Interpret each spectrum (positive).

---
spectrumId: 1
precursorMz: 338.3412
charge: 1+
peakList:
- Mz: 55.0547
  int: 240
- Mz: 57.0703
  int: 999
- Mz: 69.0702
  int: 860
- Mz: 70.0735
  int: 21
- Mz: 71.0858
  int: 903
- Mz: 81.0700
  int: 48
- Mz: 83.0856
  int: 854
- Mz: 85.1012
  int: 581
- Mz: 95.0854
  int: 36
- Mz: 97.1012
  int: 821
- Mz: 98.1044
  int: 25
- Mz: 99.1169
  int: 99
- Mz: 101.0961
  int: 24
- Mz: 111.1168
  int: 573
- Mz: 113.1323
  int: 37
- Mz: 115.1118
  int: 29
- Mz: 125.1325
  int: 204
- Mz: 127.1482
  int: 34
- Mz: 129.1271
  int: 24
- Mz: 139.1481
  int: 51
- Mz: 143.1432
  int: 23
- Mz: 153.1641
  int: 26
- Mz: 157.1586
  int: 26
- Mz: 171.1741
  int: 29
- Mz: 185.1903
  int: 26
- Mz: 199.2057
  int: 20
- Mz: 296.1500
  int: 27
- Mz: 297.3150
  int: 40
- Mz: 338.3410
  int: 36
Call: The ion is C22H44NO+. Confidence 1.00. Retention 342 s.
Peak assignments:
- m/z 338.3410 precursor
- m/z 297.3150 C20H41O+ (loss of C2H3N)
- m/z 139.1481 C10H19+ (loss of C12H25NO)
- m/z 125.1325 C9H17+
- m/z 111.1168 C8H15+
- m/z 99.1169 C7H15+
- m/z 97.1012 C7H13+
- m/z 85.1012 C6H13+
- m/z 83.0856 C6H11+
- m/z 81.0700 C6H9+
- m/z 71.0858 C5H11+
- m/z 69.0702 C5H9+
- m/z 57.0703 C4H9+
- m/z 55.0547 C4H7+

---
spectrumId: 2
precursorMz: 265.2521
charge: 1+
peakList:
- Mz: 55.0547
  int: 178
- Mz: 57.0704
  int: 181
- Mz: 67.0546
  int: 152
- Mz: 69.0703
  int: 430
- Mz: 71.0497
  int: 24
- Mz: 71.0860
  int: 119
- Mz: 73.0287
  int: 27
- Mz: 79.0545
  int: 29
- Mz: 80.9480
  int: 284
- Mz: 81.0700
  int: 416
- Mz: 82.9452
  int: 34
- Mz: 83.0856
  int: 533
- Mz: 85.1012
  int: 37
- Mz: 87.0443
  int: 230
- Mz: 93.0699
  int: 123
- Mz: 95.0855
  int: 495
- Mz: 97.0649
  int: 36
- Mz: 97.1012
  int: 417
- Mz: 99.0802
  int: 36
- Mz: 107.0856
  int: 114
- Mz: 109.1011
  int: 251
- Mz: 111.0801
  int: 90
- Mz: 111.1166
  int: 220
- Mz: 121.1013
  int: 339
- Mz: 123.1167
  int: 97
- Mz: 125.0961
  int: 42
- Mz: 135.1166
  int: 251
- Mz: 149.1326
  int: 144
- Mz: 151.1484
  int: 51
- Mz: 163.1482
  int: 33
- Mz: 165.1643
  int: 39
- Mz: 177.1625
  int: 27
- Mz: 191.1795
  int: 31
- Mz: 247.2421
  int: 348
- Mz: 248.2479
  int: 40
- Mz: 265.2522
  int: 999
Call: The ion is C18H33O+. Likely class: Fatty Acyls. Confidence 1.00. Retention 322 s.
Peak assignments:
- m/z 265.2522 precursor
- m/z 247.2421 C18H31+ (loss of H2O)
- m/z 191.1795 C14H23+ (loss of C4H10O)
- m/z 165.1643 C12H21+ (loss of C6H12O)
- m/z 163.1482 C12H19+ (loss of C6H14O)
- m/z 151.1484 C11H19+ (loss of C7H14O)
- m/z 149.1326 C11H17+ (loss of C7H16O)
- m/z 135.1166 C10H15+ (loss of C8H18O)
- m/z 125.0961 C8H13O+ (loss of C10H20)
- m/z 123.1167 C9H15+ (loss of C9H18O)
- m/z 121.1013 C9H13+ (loss of C9H20O)
- m/z 111.1166 C8H15+ (loss of C10H18O)
- m/z 111.0801 C7H11O+ (loss of C11H22)
- m/z 109.1011 C8H13+ (loss of C10H20O)
- m/z 107.0856 C8H11+ (loss of C10H22O)
- m/z 99.0802 C6H11O+ (loss of C12H22)
- m/z 97.1012 C7H13+ (loss of C11H20O)
- m/z 97.0649 C6H9O+ (loss of C12H24)
- m/z 95.0855 C7H11+ (loss of C11H22O)
- m/z 93.0699 C7H9+ (loss of C11H24O)
- m/z 85.1012 C6H13+ (loss of C12H20O)
- m/z 83.0856 C6H11+ (loss of C12H22O)
- m/z 81.0700 C6H9+ (loss of C12H24O)
- m/z 79.0545 C6H7+ (loss of C12H26O)
- m/z 71.0860 C5H11+ (loss of C13H22O)
- m/z 71.0497 C4H7O+ (loss of C14H26)
- m/z 69.0703 C5H9+ (loss of C13H24O)
- m/z 67.0546 C5H7+ (loss of C13H26O)
- m/z 57.0704 C4H9+
- m/z 55.0547 C4H7+

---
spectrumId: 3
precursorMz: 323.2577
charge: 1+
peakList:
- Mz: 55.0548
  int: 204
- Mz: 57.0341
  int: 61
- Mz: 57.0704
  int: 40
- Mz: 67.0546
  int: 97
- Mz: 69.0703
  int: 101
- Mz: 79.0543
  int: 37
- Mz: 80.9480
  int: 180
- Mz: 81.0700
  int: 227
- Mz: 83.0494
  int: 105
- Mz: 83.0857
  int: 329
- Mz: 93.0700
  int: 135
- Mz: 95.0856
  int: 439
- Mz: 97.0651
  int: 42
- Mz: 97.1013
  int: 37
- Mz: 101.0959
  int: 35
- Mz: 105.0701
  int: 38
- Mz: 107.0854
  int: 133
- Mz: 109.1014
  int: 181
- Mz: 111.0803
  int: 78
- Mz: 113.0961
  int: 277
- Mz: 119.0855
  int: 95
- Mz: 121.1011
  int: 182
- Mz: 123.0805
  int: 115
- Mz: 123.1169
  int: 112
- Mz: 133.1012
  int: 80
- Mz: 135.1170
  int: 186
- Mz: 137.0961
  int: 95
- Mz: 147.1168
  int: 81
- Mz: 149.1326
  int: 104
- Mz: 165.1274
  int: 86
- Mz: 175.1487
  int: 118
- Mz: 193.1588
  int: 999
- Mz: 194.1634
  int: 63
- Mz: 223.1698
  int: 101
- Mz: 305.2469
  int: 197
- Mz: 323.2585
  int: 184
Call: The ion is C20H35O3+. Confidence 0.99. Retention 291 s.
Peak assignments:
- m/z 323.2585 precursor
- m/z 305.2469 C20H33O2+ (loss of H2O)
- m/z 223.1698 C14H23O2+ (loss of C6H12O)
- m/z 193.1588 C13H21O+ (loss of C7H14O2)
- m/z 175.1487 C13H19+ (loss of C7H16O3)
- m/z 165.1274 C11H17O+ (loss of C9H18O2)
- m/z 149.1326 C11H17+ (loss of C9H18O3)
- m/z 147.1168 C11H15+ (loss of C9H20O3)
- m/z 137.0961 C9H13O+ (loss of C11H22O2)
- m/z 135.1170 C10H15+ (loss of C10H20O3)
- m/z 133.1012 C10H13+ (loss of C10H22O3)
- m/z 123.1169 C9H15+
- m/z 123.0805 C8H11O+
- m/z 121.1011 C9H13+
- m/z 119.0855 C9H11+
- m/z 113.0961 C7H13O+
- m/z 111.0803 C7H11O+
- m/z 109.1014 C8H13+
- m/z 107.0854 C8H11+
- m/z 97.0651 C6H9O+
- m/z 95.0856 C7H11+
- m/z 93.0700 C7H9+
- m/z 83.0857 C6H11+
- m/z 83.0494 C5H7O+
- m/z 81.0700 C6H9+
- m/z 69.0703 C5H9+
- m/z 67.0546 C5H7+
- m/z 57.0341 C3H5O+
- m/z 55.0548 C4H7+

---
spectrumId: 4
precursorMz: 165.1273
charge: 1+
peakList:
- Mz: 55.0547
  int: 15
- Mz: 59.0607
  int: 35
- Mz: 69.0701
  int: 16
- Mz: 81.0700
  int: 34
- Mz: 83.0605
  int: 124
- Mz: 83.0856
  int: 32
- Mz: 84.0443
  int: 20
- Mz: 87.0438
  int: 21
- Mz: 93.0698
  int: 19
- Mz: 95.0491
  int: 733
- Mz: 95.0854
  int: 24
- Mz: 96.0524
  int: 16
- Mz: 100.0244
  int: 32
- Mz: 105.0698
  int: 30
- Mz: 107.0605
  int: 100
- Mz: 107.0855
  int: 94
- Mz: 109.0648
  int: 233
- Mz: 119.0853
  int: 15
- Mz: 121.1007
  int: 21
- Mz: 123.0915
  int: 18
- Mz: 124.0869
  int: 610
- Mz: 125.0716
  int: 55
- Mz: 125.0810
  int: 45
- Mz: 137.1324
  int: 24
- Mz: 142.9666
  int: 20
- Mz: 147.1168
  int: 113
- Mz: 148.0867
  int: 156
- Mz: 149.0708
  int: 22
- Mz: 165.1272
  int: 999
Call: The ion is C11H17O+. Confidence 1.00. Retention 293 s.
Peak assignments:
- m/z 165.1272 precursor
- m/z 147.1168 C11H15+ (loss of H2O)
- m/z 109.0648 C7H9O+ (loss of C4H8)
- m/z 107.0855 C8H11+ (loss of C3H6O)
- m/z 105.0698 C8H9+ (loss of C3H8O)
- m/z 95.0491 C6H7O+ (loss of C5H10)
- m/z 83.0856 C6H11+ (loss of C5H6O)
- m/z 81.0700 C6H9+ (loss of C5H8O)

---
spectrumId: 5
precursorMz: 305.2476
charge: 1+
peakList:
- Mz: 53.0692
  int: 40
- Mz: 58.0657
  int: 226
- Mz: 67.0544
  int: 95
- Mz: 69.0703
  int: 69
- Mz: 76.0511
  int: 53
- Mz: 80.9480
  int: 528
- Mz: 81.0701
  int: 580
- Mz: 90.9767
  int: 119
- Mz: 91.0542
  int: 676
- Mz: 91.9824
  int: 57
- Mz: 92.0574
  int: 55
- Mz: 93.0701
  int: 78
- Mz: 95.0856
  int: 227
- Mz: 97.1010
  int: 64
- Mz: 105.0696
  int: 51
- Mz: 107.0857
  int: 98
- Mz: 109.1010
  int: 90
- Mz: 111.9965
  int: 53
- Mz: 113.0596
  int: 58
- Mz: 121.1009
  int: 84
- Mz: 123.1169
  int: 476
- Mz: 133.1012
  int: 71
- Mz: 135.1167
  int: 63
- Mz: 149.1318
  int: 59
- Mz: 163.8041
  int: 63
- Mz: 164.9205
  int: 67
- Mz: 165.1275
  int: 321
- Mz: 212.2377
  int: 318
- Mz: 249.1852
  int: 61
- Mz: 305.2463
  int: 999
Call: The ion is C20H33O2+. Confidence 0.98. Retention 322 s.
Peak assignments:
- m/z 305.2463 precursor
- m/z 249.1852 C16H25O2+ (loss of C4H8)
- m/z 165.1275 C11H17O+ (loss of C9H16O)
- m/z 149.1318 C11H17+ (loss of C9H16O2)
- m/z 135.1167 C10H15+ (loss of C10H18O2)
- m/z 133.1012 C10H13+ (loss of C10H20O2)
- m/z 123.1169 C9H15+ (loss of C11H18O2)
- m/z 121.1009 C9H13+ (loss of C11H20O2)
- m/z 113.0596 C6H9O2+ (loss of C14H24)
- m/z 109.1010 C8H13+ (loss of C12H20O2)
- m/z 107.0857 C8H11+ (loss of C12H22O2)
- m/z 105.0696 C8H9+
- m/z 97.1010 C7H13+
- m/z 95.0856 C7H11+
- m/z 93.0701 C7H9+
- m/z 91.0542 C7H7+
- m/z 81.0701 C6H9+
- m/z 69.0703 C5H9+
- m/z 67.0544 C5H7+

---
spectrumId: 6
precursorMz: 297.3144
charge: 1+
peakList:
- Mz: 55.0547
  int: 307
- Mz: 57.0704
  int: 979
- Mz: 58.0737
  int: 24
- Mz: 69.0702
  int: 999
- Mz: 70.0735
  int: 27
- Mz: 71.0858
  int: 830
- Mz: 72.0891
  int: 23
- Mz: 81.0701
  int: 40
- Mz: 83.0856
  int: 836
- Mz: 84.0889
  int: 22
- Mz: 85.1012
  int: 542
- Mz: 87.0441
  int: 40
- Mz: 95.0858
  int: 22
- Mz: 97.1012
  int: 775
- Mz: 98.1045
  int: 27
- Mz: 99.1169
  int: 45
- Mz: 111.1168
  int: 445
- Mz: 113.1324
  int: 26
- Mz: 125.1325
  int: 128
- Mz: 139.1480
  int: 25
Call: The ion is C20H41O+. Confidence 1.00. Retention 342 s.
Peak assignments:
- m/z 125.1325 C9H17+ (loss of C11H24O)
- m/z 111.1168 C8H15+ (loss of C12H26O)
- m/z 99.1169 C7H15+ (loss of C13H26O)
- m/z 97.1012 C7H13+
- m/z 85.1012 C6H13+
- m/z 83.0856 C6H11+
- m/z 71.0858 C5H11+
- m/z 69.0702 C5H9+
- m/z 57.0704 C4H9+
- m/z 55.0547 C4H7+
Ranked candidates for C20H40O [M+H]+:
- 0.30 phytol, CC(=CCO)CCCC(C)CCCC(C)CCCC(C)C
- 0.70 not listed

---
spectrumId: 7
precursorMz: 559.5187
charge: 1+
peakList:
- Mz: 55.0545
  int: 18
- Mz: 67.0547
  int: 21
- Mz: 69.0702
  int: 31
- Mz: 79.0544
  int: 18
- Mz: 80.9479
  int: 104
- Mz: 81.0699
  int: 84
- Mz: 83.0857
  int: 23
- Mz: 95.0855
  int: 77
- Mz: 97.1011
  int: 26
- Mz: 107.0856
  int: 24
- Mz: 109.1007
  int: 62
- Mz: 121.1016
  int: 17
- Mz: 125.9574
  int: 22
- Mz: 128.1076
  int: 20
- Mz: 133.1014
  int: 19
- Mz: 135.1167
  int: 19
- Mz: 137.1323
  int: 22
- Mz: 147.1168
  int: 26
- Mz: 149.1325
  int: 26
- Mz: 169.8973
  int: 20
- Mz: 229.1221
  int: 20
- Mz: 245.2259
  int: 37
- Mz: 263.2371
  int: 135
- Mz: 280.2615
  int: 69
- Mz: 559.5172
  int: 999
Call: The ion is C36H67N2O2+. Confidence 0.99. Retention 302 s.
Peak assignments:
- m/z 559.5172 precursor
- m/z 263.2371 C18H31O+
- m/z 245.2259 C18H29+
- m/z 229.1221 C15H17O2+
- m/z 149.1325 C11H17+
- m/z 147.1168 C11H15+
- m/z 137.1323 C10H17+
- m/z 135.1167 C10H15+
- m/z 133.1014 C10H13+
- m/z 128.1076 C7H14NO+
- m/z 121.1016 C9H13+
- m/z 109.1007 C8H13+
- m/z 107.0856 C8H11+
- m/z 97.1011 C7H13+
- m/z 95.0855 C7H11+
- m/z 83.0857 C6H11+
- m/z 81.0699 C6H9+
- m/z 79.0544 C6H7+
- m/z 69.0702 C5H9+
- m/z 67.0547 C5H7+
- m/z 55.0545 C4H7+

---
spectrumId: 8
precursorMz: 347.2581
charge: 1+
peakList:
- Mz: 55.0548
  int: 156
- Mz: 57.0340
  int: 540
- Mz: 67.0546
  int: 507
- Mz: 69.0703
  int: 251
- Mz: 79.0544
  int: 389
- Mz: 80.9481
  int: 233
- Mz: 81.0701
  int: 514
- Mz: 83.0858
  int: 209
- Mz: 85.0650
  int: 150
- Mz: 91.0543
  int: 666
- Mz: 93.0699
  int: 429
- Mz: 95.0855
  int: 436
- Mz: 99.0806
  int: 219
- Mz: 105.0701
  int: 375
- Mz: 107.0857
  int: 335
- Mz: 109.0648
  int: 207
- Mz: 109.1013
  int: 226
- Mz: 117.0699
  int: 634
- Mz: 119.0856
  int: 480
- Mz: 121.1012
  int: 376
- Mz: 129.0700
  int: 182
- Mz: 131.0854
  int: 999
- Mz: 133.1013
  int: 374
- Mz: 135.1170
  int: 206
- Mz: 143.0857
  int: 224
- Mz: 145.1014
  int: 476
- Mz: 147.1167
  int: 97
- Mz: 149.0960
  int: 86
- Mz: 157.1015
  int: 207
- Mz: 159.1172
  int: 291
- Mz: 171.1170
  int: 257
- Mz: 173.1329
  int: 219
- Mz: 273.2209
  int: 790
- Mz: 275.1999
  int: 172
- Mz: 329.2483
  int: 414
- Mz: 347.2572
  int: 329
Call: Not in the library, but it fragments like 7-ethenyl-1,4a,7-trimethyl-6-oxo-2,3,4,8,8a,9,10,10a-octahydrophenanthrene-1-carboxylic acid (C=CC1(C)CC2CCC3C(C)(C(=O)O)CCCC3(C)C2=CC1=O) offset by +30.0470 = +C2H6. 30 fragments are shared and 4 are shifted. Ion C22H35O3+, neutral C22H34O3. The scaffold is a hypothesis. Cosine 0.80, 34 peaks. Retention 290 s.
Peak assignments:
- m/z 347.2572 precursor
- m/z 173.1329 C13H17+ (loss of C9H18O3)
- m/z 171.1170 C13H15+ (loss of C9H20O3)
- m/z 159.1172 C12H15+ (loss of C10H20O3)
- m/z 157.1015 C12H13+ (loss of C10H22O3)
- m/z 149.0960 C10H13O+ (loss of C12H22O2)
- m/z 147.1167 C11H15+
- m/z 145.1014 C11H13+
- m/z 143.0857 C11H11+
- m/z 135.1170 C10H15+
- m/z 133.1013 C10H13+
- m/z 131.0854 C10H11+
- m/z 129.0700 C10H9+
- m/z 121.1012 C9H13+
- m/z 119.0856 C9H11+
- m/z 117.0699 C9H9+
- m/z 109.1013 C8H13+
- m/z 109.0648 C7H9O+
- m/z 107.0857 C8H11+
- m/z 105.0701 C8H9+
- m/z 99.0806 C6H11O+
- m/z 95.0855 C7H11+
- m/z 93.0699 C7H9+
- m/z 91.0543 C7H7+
- m/z 85.0650 C5H9O+
- m/z 81.0701 C6H9+
- m/z 79.0544 C6H7+
- m/z 69.0703 C5H9+
- m/z 67.0546 C5H7+
- m/z 55.0548 C4H7+

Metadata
Source given for the study: environmental samples
Mass spectrometer: Q Exactive
Preparation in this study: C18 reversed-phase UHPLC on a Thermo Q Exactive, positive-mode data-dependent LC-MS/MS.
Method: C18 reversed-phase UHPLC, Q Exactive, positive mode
Project: EMP 500 Metabolomics
